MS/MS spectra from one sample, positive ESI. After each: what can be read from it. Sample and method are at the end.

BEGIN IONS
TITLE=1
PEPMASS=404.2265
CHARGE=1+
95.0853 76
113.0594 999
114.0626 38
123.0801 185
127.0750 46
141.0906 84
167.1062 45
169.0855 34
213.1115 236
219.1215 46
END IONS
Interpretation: C19H34NO8+; most likely C19H30O8 as [M+NH4]+. No structure assigned. Class: Carboxylic acids and derivatives. (p = 0.96). Retention 4.0 min.
Peak formulas, by exact mass: 95.0853 C7H11+; 113.0594 C6H9O2+; 123.0801 C8H11O+; 127.0750 C7H11O2+; 141.0906 C8H13O2+; 167.1062 C10H15O2+; 213.1115 C11H17O4+ (loss of C8H17NO4); 219.1215 C10H19O5+ (loss of C9H15NO3)

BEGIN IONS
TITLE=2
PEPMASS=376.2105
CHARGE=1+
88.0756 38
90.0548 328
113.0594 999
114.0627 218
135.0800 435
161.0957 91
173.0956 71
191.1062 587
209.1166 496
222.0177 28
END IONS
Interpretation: Composition C21H30NO5+; not identified further. Class: Benzene and substituted derivatives. (p = 1.00). Retention 3.9 min.
Peak formulas, by exact mass: 113.0594 C6H9O2+; 135.0800 C9H11O+; 161.0957 C11H13O+; 173.0956 C12H13O+; 191.1062 C12H15O2+ (loss of C9H15NO3); 209.1166 C12H17O3+ (loss of C9H13NO2)

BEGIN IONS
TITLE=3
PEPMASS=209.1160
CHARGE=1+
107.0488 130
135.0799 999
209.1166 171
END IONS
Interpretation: Composition C12H17O3+; not identified further. (p = 0.99). Retention 4.1 min.
Peak formulas, by exact mass: 107.0488 C7H7O+ (loss of C5H10O2); 135.0799 C9H11O+ (loss of C3H6O2); 209.1166 precursor

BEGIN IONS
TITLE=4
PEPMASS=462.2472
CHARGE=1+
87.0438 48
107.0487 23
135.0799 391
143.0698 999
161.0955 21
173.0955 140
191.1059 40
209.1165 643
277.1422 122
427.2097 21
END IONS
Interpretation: C25H36NO7+; most likely C25H32O7 as [M+NH4]+. No structure assigned. Class: Benzene and substituted derivatives. (p = 0.99). Retention 4.1 min.
Candidates for C25H32O7 [M+NH4]+, with the chance of each: C=C(C)C(=O)OCC(O)COc1ccc(C(C)(C)c2ccc(OCC(O)CO)cc2)cc1 (in silico): 23%; other: 77%
Peak formulas, by exact mass: 87.0438 C4H7O2+; 135.0799 C9H11O+; 143.0698 C7H11O3+; 173.0955 C12H13O+; 191.1059 C12H15O2+; 209.1165 C12H17O3+; 277.1422 C16H21O4+ (loss of C9H15NO3)

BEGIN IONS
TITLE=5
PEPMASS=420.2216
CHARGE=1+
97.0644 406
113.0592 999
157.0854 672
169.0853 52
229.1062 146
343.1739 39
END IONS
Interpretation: C19H34NO9+ fits the precursor and fragments; [M+NH4]+ of C19H30O9. Structure not assigned. Retention 3.9 min.
Peak formulas, by exact mass: 97.0644 C6H9O+; 113.0592 C6H9O2+; 157.0854 C8H13O3+; 169.0853 C9H13O3+; 229.1062 C11H17O5+ (loss of C8H17NO4)

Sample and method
Sample origin: Homo sapiens
Mass spectrometer: Q Exactive
Clinical group: no disease reported
Method: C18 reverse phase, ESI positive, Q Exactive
Extract: methanol-water (1:1)
Material: tooth powder
Dataset: phase2 1000 teeth
Repository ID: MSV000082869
